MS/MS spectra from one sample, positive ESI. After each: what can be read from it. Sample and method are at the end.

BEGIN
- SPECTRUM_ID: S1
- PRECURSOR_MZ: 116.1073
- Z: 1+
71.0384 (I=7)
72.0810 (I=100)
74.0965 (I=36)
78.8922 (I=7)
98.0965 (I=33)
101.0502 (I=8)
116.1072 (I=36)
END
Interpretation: The ion is C6H14NO+. Retention time: 13.6 min. CE 30.
Peaks: 72.0810: C4H10N+; 74.0965: C4H12N+; 98.0965: C6H12N+; 116.1072: precursor

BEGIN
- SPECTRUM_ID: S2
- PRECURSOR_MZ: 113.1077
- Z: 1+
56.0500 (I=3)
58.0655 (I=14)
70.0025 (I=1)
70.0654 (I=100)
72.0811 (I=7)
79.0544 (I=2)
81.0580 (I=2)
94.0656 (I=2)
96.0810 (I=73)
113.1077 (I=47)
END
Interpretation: The ion is C6H13N2+. Retention time: 13.6 min. CE 30.
Peaks: 58.0655: C3H8N+; 70.0654: C4H8N+; 72.0811: C4H10N+; 96.0810: C6H10N+; 113.1077: precursor

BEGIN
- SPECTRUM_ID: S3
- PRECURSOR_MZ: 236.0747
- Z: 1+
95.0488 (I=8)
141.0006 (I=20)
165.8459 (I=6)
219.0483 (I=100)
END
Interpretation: C12H10O2S, seen as [M+NH4]+; assigned to Diphenylsulfone, O=S(=O)(c1ccccc1)c1ccccc1. Retention time: 13.6 min. CE 30.
Chance of each structure for C12H10O2S [M+NH4]+: Diphenylsulfone, O=S(=O)(c1ccccc1)c1ccccc1: 0.95; something else: 0.05
Peaks: 95.0488: C6H7O+; 141.0006: C6H5O2S+; 219.0483: C12H11O2S+

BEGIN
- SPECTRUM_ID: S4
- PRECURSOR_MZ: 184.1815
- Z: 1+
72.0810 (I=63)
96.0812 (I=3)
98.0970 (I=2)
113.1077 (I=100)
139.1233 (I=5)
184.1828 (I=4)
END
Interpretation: The ion is C10H22N3+. Retention time: 13.5 min. CE 30.
Peaks: 72.0810: C4H10N+; 113.1077: C6H13N2+; 139.1233: C8H15N2+; 184.1828: precursor

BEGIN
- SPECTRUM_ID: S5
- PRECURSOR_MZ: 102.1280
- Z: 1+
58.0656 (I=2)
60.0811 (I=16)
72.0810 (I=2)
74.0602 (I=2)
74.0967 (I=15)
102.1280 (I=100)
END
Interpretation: The ion is C6H16N+. Retention time: 13.5 min. CE 30.
Peaks: 58.0656: C3H8N+; 60.0811: C3H10N+; 72.0810: C4H10N+; 74.0967: C4H12N+; 102.1280: precursor

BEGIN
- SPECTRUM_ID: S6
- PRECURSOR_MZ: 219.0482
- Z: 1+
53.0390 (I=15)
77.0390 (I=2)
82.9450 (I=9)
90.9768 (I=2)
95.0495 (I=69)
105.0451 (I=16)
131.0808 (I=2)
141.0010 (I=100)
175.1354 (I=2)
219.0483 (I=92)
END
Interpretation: Ion C12H11O2S+, likely [M+H]+ of C12H10O2S; structure open. Retention time: 13.6 min. CE 30.
Chance of each structure for C12H10O2S [M+H]+: Diphenylsulfone, O=S(=O)(c1ccccc1)c1ccccc1: 0.47; something else: 0.53
Peaks: 53.0390: C4H5+; 95.0495: C6H7O+; 141.0010: C6H5O2S+; 219.0483: precursor

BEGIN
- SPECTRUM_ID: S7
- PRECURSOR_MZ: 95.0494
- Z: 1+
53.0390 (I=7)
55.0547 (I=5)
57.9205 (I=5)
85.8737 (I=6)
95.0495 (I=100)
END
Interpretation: The ion is C6H7O+. Retention time: 13.5 min. CE 30.
Chance of each structure for C6H6O [M+H]+: 3-oxatetracyclo[3.2.0.02,7.04,6]heptane, O1C2C3C2C2C1C32: 0.06; hex-1-en-3-yn-1-one, CCC#CC=C=O: 0.06; 2-ethyl-4,5-didehydrofuran, CCc1cc#co1: 0.05; something else: 0.83
Peaks: 53.0390: C4H5+; 95.0495: precursor

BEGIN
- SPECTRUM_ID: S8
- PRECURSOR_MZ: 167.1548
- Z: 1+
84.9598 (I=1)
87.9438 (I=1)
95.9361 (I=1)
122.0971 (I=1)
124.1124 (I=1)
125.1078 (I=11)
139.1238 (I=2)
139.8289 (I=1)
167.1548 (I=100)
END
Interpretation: The ion is C10H19N2+. Retention time: 13.6 min. CE 30.
Peaks: 122.0971: C8H12N+; 124.1124: C8H14N+; 125.1078: C7H13N2+; 139.1238: C8H15N2+; 167.1548: precursor

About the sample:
Organism or sample type: Homo sapiens
Acquired on: Thermo Q Exactive Plus Orbitrap
Method: HILIC, positive mode
Time: time point 3
Material: jejunum lumen supernatant
Run details: factor: Time point 3
Data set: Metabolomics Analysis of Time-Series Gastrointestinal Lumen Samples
